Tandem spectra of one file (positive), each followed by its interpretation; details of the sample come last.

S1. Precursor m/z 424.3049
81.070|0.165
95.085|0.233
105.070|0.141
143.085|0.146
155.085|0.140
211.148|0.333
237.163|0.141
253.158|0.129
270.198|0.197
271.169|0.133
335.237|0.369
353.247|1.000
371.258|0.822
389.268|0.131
Composition C24H42NO5+; not identified further. (p = 0.99). Observed at 285 s.
Assigned peaks: 81.070 C6H9+; 95.085 C7H11+; 105.070 C8H9+; 143.085 C11H11+; 155.085 C12H11+; 211.148 C16H19+; 335.237 C24H31O+; 353.247 C24H33O2+; 371.258 C24H35O3+; 389.268 C24H37O4+

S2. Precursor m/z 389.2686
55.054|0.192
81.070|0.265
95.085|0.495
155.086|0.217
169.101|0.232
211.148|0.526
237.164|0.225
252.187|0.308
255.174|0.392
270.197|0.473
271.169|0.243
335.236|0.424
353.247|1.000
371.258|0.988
Composition C24H37O4+; not identified further. Class: Steroids and steroid derivatives. (p = 1.00). Observed at 284 s.
Assigned peaks: 55.054 C4H7+; 81.070 C6H9+; 95.085 C7H11+; 155.086 C12H11+; 169.101 C13H13+; 211.148 C16H19+; 252.187 C19H24+•; 255.174 C18H23O+; 270.197 C19H26O+•; 271.169 C18H23O2+; 335.236 C24H31O+; 353.247 C24H33O2+; 371.258 C24H35O3+

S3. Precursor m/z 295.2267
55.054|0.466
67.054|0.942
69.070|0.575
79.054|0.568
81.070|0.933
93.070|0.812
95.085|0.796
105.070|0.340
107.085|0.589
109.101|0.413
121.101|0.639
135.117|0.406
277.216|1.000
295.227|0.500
Composition C18H31O3+; not identified further. (p = 1.00). Observed at 286 s.
Assigned peaks: 55.054 C4H7+; 67.054 C5H7+; 69.070 C5H9+; 79.054 C6H7+; 81.070 C6H9+; 93.070 C7H9+; 95.085 C7H11+; 105.070 C8H9+; 107.085 C8H11+; 109.101 C8H13+; 135.117 C10H15+; 277.216 C18H29O2+; 295.227 precursor

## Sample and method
Source: Mus musculus
MS platform: Q Exactive
Sample: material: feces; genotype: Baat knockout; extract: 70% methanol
Project: BAAT knockout mouse metabolome
